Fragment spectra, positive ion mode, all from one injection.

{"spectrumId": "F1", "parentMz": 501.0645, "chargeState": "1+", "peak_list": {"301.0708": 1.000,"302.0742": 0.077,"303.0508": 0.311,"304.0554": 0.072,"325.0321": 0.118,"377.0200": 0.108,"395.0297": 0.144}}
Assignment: C21H18NaO13+; most likely C21H18O13 as [M+Na]+. No structure assigned. Likely class: Flavonoids. Confidence 0.97. Retention 229 s.
Annotated peaks: 325.0321 C15H10NaO7+ | 303.0508 C15H11O7+ | 301.0708 C16H13O6+
Possible structures for C21H18O13 [M+Na]+ (probability): Quercetin-3-O-glucuronide, O=C(O)C1OC(Oc2c(-c3ccc(O)c(O)c3)oc3cc(O)cc(O)c3c2=O)C(O)C(O)C1O (16%) | other (84%)

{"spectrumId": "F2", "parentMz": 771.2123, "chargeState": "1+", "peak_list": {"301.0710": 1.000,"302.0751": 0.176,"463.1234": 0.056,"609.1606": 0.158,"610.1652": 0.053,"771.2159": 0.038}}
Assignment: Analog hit: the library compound | COc1cc(-c2[o+]c3cccc(OC4OC(CO)C(O)C(O)C4O)c3cc2OC2OC(COC3OC(C)C(OC(=O)C=Cc4ccc(O)cc4)C(O)C3O)C(O)C(O)C2O)cc(O)c1O | [M]+ | delta -146.0579 | -C6H10O4. (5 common, 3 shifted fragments) That gives C37H39O18+. Reads as a deoxyhexose removed. Retention 234 s.
Annotated peaks: 771.2159 C37H39O18+ (precursor) | 609.1606 C31H29O13+ | 463.1234 C22H23O11+ | 301.0710 C16H13O6+

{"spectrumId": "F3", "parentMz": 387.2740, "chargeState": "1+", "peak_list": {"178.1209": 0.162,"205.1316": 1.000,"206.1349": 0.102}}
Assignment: Ion formula C20H36N4NaO2+; adduct and structure open. Confidence 0.98. Retention 248 s.
Annotated peaks: 205.1316 C10H18N2NaO+ | 178.1209 C9H17NNaO+

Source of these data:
Source given for the study: food metagenome
MS platform: maXis
Preparation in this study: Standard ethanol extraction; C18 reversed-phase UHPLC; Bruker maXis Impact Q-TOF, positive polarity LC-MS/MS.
This injection: material: grapes; extract: ethanol; method: C18 RP-UHPLC, positive mode LC-MS/MS, Bruker maXis Impact
Dataset: GFOP - Food - Plate2 fruit vegetable
Tags: Global FoodOmics, GFOP, Food, fruit, vegetable, microbiome
